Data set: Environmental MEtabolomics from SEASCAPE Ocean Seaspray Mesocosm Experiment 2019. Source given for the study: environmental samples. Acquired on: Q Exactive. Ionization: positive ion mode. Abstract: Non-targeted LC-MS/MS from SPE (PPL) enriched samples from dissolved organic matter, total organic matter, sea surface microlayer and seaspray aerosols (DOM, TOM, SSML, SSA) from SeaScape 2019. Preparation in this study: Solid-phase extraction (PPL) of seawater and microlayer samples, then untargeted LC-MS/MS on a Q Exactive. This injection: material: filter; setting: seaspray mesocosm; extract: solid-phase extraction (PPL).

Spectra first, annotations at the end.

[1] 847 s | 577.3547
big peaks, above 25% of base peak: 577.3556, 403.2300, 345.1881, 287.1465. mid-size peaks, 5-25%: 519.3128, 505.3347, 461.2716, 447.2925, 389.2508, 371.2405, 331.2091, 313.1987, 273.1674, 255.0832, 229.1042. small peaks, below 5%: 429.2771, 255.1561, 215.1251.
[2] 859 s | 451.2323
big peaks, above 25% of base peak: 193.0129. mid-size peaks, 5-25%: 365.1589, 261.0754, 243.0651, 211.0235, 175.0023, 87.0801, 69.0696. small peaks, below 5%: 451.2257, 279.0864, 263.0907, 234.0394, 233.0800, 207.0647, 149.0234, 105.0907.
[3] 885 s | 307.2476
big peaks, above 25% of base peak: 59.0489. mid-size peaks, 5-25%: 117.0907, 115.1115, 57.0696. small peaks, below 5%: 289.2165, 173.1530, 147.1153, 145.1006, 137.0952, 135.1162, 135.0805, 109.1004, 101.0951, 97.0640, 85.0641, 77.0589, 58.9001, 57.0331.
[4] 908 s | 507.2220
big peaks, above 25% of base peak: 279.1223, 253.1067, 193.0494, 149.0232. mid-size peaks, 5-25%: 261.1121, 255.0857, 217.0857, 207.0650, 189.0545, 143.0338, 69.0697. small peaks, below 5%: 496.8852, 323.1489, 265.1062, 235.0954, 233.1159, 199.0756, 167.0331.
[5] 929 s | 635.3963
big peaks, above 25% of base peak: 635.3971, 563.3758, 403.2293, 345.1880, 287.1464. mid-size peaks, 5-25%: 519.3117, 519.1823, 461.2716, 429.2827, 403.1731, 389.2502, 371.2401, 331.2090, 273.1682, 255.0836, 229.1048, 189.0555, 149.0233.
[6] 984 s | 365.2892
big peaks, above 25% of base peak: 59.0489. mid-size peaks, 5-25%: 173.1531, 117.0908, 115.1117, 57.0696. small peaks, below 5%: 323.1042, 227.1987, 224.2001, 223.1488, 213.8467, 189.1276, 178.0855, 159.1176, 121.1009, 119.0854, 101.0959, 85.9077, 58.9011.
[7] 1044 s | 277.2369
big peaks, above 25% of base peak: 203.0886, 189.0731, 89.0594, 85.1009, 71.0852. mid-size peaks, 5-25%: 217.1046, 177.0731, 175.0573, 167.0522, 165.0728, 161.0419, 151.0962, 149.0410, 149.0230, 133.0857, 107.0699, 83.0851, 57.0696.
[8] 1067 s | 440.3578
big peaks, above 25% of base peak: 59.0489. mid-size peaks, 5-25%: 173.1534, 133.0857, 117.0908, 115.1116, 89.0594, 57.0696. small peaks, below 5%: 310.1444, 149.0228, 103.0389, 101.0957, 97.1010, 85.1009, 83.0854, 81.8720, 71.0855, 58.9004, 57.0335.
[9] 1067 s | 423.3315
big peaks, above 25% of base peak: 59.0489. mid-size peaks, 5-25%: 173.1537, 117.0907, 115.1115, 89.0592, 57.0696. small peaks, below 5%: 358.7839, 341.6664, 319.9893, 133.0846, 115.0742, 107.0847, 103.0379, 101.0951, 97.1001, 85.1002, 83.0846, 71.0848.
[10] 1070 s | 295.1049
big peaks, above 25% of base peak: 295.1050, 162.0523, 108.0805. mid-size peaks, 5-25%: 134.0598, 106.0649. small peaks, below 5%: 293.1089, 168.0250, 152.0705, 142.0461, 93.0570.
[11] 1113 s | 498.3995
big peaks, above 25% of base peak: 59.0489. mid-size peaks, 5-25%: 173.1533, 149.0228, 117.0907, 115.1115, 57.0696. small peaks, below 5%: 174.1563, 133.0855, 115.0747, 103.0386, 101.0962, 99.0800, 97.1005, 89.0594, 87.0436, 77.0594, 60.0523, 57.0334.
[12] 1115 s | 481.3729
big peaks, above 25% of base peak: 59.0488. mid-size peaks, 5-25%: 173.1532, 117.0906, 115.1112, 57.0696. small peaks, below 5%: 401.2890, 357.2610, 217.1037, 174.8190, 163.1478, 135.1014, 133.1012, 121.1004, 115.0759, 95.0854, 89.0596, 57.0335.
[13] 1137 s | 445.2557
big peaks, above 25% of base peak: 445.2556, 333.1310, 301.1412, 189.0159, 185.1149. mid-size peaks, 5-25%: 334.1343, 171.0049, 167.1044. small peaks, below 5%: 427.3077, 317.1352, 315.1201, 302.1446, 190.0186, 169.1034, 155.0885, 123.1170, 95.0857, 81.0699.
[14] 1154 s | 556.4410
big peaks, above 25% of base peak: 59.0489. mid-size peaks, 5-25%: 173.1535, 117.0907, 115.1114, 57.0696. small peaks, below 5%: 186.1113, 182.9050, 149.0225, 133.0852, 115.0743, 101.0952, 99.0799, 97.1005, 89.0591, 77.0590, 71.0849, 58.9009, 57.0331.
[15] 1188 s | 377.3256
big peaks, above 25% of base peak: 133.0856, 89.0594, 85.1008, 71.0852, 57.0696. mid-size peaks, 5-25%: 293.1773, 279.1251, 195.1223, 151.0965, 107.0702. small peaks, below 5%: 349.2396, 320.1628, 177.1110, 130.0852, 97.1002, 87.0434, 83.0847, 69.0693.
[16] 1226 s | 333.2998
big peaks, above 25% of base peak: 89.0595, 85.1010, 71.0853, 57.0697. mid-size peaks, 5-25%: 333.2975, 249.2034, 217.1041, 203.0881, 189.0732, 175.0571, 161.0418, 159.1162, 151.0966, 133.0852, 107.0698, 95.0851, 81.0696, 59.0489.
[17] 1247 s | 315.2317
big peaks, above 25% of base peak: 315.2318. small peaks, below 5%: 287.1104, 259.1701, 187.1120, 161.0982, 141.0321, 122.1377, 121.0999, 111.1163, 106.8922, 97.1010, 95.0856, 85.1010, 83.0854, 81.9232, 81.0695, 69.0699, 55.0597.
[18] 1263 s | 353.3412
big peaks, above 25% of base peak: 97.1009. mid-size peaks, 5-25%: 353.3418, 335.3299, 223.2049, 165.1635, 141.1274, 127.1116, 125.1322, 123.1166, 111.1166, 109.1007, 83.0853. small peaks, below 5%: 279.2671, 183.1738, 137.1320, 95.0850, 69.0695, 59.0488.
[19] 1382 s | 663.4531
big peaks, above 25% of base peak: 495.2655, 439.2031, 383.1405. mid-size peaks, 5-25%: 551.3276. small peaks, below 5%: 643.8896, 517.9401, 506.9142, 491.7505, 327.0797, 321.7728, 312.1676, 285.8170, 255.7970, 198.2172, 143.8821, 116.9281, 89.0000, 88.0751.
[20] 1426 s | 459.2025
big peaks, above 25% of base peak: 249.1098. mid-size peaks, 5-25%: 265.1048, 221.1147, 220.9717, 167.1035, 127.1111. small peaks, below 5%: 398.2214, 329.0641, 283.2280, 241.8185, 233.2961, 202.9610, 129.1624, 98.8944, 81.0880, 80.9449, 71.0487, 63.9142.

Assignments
1 (577.3547): Likely formula C27H54O11 ([M+Na]+, ion C27H54NaO11+).
Possible structures for C27H54O11 [M+Na]+ (probability): CC(O)COC(C)COC(C)COC(C)COC(C)COC(C)COC(C)COC(C)COCCC(=O)O 0.25; CC(CO)OCC(C)OCC(C)OCC(C)OCC(C)OCC(C)OCC(C)OCC(C)OCCC(=O)O (in silico) 0.05; not listed 0.70
Peaks: 215.1251: C9H20NaO4+; 229.1042: C9H18NaO5+; 255.1561: C12H24NaO4+; 273.1674: C12H26NaO5+; 287.1465: C12H24NaO6+; 313.1987: C15H30NaO5+; 331.2091: C15H32NaO6+; 345.1881: C15H30NaO7+; 371.2405: C18H36NaO6+; 389.2508: C18H38NaO7+; 403.2300: C18H36NaO8+; 447.2925: C21H44NaO8+; 461.2716: C21H42NaO9+; 519.3128: C24H48NaO10+ (loss of C3H6O); 577.3556: precursor
2 (451.2323): Tentative composition C24H35O8+.
Peaks: 69.0696: C5H9+; 87.0801: C5H11O+; 193.0129: C9H5O5+; 211.0235: C9H7O6+; 243.0651: C14H11O4+; 261.0754: C14H13O5+; 365.1589: C19H25O7+ (loss of C5H10O)
3 (307.2476): Likely formula C16H34O5 ([M+H]+, ion C16H35O5+).
Possible structures for C16H34O5 [M+H]+ (probability): CCCCOCC(C)OCC(C)OCC(C)OCC(C)O 0.30; 3-[3-[3-(3-butoxypropoxy)propoxy]propoxy]propan-1-ol, CCCCOCCCOCCCOCCCOCCCO 0.24; 2-[2-[2-(2-butoxypropoxy)propoxy]propoxy]propan-1-ol, CCCCOC(C)COC(C)COC(C)COC(C)CO 0.05; not listed 0.41
Peaks: 57.0696: C4H9+; 59.0489: C3H7O+; 115.1115: C7H15O+; 117.0907: C6H13O2+; 173.1530: C10H21O2+
4 (507.2220): Tentative composition C26H35O10+.
Peaks: 69.0697: C5H9+; 143.0338: C6H7O4+; 149.0232: C8H5O3+; 189.0545: C11H9O3+; 193.0494: C10H9O4+; 207.0650: C11H11O4+; 217.0857: C13H13O3+; 253.1067: C13H17O5+; 255.0857: C12H15O6+; 261.1121: C15H17O4+; 265.1062: C14H17O5+; 279.1223: C15H19O5+; 323.1489: C17H23O6+
5 (635.3963): Likely formula C30H60O12 ([M+Na]+, ion C30H60NaO12+).
Possible structures for C30H60O12 [M+Na]+ (probability): CC(O)COC(C)COC(C)COC(C)COC(C)COC(C)COC(C)COC(C)COC(C)COCCC(=O)O 0.07; CC(O)COC(C)COC(C)COC(C)COC(C)COC(C)COC(C)COC(C)COC(C)COC(C)C(=O)O (in silico) 0.03; not listed 0.90
Peaks: 149.0233: C8H5O3+; 229.1048: C9H18NaO5+; 287.1464: C12H24NaO6+; 331.2090: C15H32NaO6+; 345.1880: C15H30NaO7+; 371.2401: C18H36NaO6+; 389.2502: C18H38NaO7+; 403.2293: C18H36NaO8+; 429.2827: C21H42NaO7+; 461.2716: C21H42NaO9+; 519.3117: C24H48NaO10+; 563.3758: C27H56NaO10+ (loss of C3H4O2); 635.3971: precursor
6 (365.2892): Likely formula C19H40O6 ([M+H]+, ion C19H41O6+). Likely class: Organooxygen compounds.
Possible structures for C19H40O6 [M+H]+ (probability): 5,8,11,14-tetramethyl-4,7,10,13,16-pentaoxaicosan-2-ol, CCCCOCC(C)OCC(C)OCC(C)OCC(C)OCC(C)O 0.08; CCCCOC(C)COC(C)COC(C)COC(C)COC(C)CO 0.06; not listed 0.86
Peaks: 57.0696: C4H9+; 59.0489: C3H7O+; 115.1117: C7H15O+; 117.0908: C6H13O2+; 173.1531: C10H21O2+
7 (277.2369): Likely formula C15H32O4 ([M+H]+, ion C15H33O4+).
Possible structures for C15H32O4 [M+H]+ (probability): 2-[2-(2-nonoxyethoxy)ethoxy]ethanol, CCCCCCCCCOCCOCCOCCO 0.15; not listed 0.85
Peaks: 57.0696: C4H9+; 71.0852: C5H11+; 83.0851: C6H11+; 85.1009: C6H13+; 107.0699: C4H11O3+; 151.0962: C6H15O4+
8 (440.3578): Likely formula C22H46O7 ([M+NH4]+, ion C22H50NO7+). Likely class: Organooxygen compounds.
Possible structures for C22H46O7 [M+NH4]+ (probability): CCCCOCC(C)OCC(C)OCC(C)OCC(C)OCC(C)OCC(C)O 0.44; CCCCOC(C)COC(C)COC(C)COC(C)COC(C)COC(C)CO 0.14; CC(C)COC(C)COC(C)COC(C)COC(C)COC(C)COC(C)CO 0.05; not listed 0.37
Peaks: 57.0696: C4H9+; 59.0489: C3H7O+; 89.0594: C4H9O2+; 115.1116: C7H15O+; 117.0908: C6H13O2+; 133.0857: C6H13O3+; 173.1534: C10H21O2+
9 (423.3315): Composition C22H47O7+; not identified further.
Possible structures for C22H46O7 [M+H]+ (probability): CCCCOCC(C)OCC(C)OCC(C)OCC(C)OCC(C)OCC(C)O 0.23; CCCCOC(C)COC(C)COC(C)COC(C)COC(C)COC(C)CO 0.06; CC(C)COC(C)COC(C)COC(C)COC(C)COC(C)COC(C)CO 0.05; not listed 0.66
Peaks: 57.0696: C4H9+; 59.0489: C3H7O+; 89.0592: C4H9O2+; 115.1115: C7H15O+; 117.0907: C6H13O2+; 173.1537: C10H21O2+
10 (295.1049): Likely formula C15H13F3N2O ([M+H]+, ion C15H14F3N2O+). Likely class: Benzene and substituted derivatives.
Possible structures for C15H13F3N2O [M+H]+ (probability): 1-(4-methylphenyl)-3-[3-(trifluoromethyl)phenyl]urea, Cc1ccc(NC(=O)Nc2cccc(C(F)(F)F)c2)cc1 0.48; 1-(2-methylphenyl)-3-[3-(trifluoromethyl)phenyl]urea, Cc1ccccc1NC(=O)Nc1cccc(C(F)(F)F)c1 0.09; not listed 0.43
Peaks: 106.0649: C7H8N+; 108.0805: C7H10N+; 134.0598: C8H8NO+; 162.0523: C7H7F3N+; 295.1050: precursor
11 (498.3995): Likely formula C25H52O8 ([M+NH4]+, ion C25H56NO8+).
Possible structures for C25H52O8 [M+NH4]+ (probability): CCCCOCC(C)OCC(C)OCC(C)OCC(C)OCC(C)OCC(C)OCC(C)O 0.25; CCCCOC(C)COC(C)COC(C)COC(C)COC(C)COC(C)COC(C)CO 0.07; not listed 0.68
Peaks: 57.0696: C4H9+; 59.0489: C3H7O+; 103.0386: C4H7O3+; 115.1115: C7H15O+; 117.0907: C6H13O2+; 173.1533: C10H21O2+
12 (481.3729): Likely formula C25H52O8 ([M+H]+, ion C25H53O8+). Likely class: Organooxygen compounds.
Possible structures for C25H52O8 [M+H]+ (probability): CCCCOCC(C)OCC(C)OCC(C)OCC(C)OCC(C)OCC(C)OCC(C)O 0.19; CCCCOC(C)COC(C)COC(C)COC(C)COC(C)COC(C)COC(C)CO 0.08; CCC(C)OCC(C)OCC(C)OCC(C)OCC(C)OCC(C)OCC(C)OCC(C)O 0.05; CC(C)COC(C)COC(C)COC(C)COC(C)COC(C)COC(C)COC(C)CO 0.04; not listed 0.64
Peaks: 57.0696: C4H9+; 59.0488: C3H7O+; 115.1112: C7H15O+; 117.0906: C6H13O2+; 163.1478: C12H19+; 173.1532: C10H21O2+; 401.2890: C22H41O6+ (loss of C3H12O2)
13 (445.2557): Likely formula C24H38O6 ([M+Na]+, ion C24H38NaO6+).
Peaks: 167.1044: C8H16NaO2+; 185.1149: C8H18NaO3+; 189.0159: C8H6NaO4+; 301.1412: C16H22NaO4+; 333.1310: C16H22NaO6+; 445.2556: precursor
14 (556.4410): Likely formula C28H58O9 ([M+NH4]+, ion C28H62NO9+). Likely class: Organooxygen compounds.
Possible structures for C28H58O9 [M+NH4]+ (probability): CCCCOCC(C)OCC(C)OCC(C)OCC(C)OCC(C)OCC(C)OCC(C)OCC(C)O 0.49; CCCCOC(C)COC(C)COC(C)COC(C)COC(C)COC(C)COC(C)COC(C)CO 0.08; not listed 0.43
Peaks: 57.0696: C4H9+; 59.0489: C3H7O+; 115.1114: C7H15O+; 117.0907: C6H13O2+; 173.1535: C10H21O2+
15 (377.3256): Likely formula C21H44O5 ([M+H]+, ion C21H45O5+).
Possible structures for C21H44O5 [M+H]+ (probability): 2-[2-[2-(2-tridecoxyethoxy)ethoxy]ethoxy]ethanol, CCCCCCCCCCCCCOCCOCCOCCOCCO 0.57; not listed 0.43
Peaks: 57.0696: C4H9+; 71.0852: C5H11+; 85.1008: C6H13+; 107.0702: C4H11O3+; 151.0965: C6H15O4+; 195.1223: C8H19O5+
16 (333.2998): Likely formula C19H40O4 ([M+H]+, ion C19H41O4+). Likely class: Organooxygen compounds.
Possible structures for C19H40O4 [M+H]+ (probability): 2-[2-(2-tridecoxyethoxy)ethoxy]ethanol, CCCCCCCCCCCCCOCCOCCOCCO 0.27; 2-[2-[2-(11-methyldodecoxy)ethoxy]ethoxy]ethanol, CC(C)CCCCCCCCCCOCCOCCOCCO 0.13; not listed 0.60
Peaks: 57.0697: C4H9+; 59.0489: C3H7O+; 71.0853: C5H11+; 81.0696: C6H9+; 85.1010: C6H13+; 95.0851: C7H11+; 107.0698: C4H11O3+; 151.0966: C6H15O4+; 333.2975: precursor
17 (315.2317): Composition C21H31O2+; not identified further.
Peaks: 69.0699: C5H9+; 81.0695: C6H9+; 83.0854: C6H11+; 85.1010: C6H13+; 95.0856: C7H11+; 97.1010: C7H13+; 111.1163: C8H15+; 187.1120: C13H15O+; 315.2318: precursor
18 (353.3412): Composition C23H45O2+; not identified further.
Peaks: 59.0488: C3H7O+; 69.0695: C5H9+; 83.0853: C6H11+; 95.0850: C7H11+; 97.1009: C7H13+; 109.1007: C8H13+; 111.1166: C8H15+; 123.1166: C9H15+; 125.1322: C9H17+; 127.1116: C8H15O+; 137.1320: C10H17+; 141.1274: C9H17O+; 165.1635: C12H21+; 223.2049: C15H27O+; 335.3299: C23H43O+ (loss of H2O); 353.3418: precursor
19 (663.4531): Not annotated.
20 (459.2025): Likely formula C20H36O8S ([M+Na]+, ion C20H36NaO8S+).
Peaks: 127.1111: C8H15O+; 167.1035: C8H16NaO2+; 202.9610: C4H4NaO6S+; 220.9717: C4H6NaO7S+; 221.1147: C11H18NaO3+; 249.1098: C12H18NaO4+; 265.1048: C12H18NaO5+
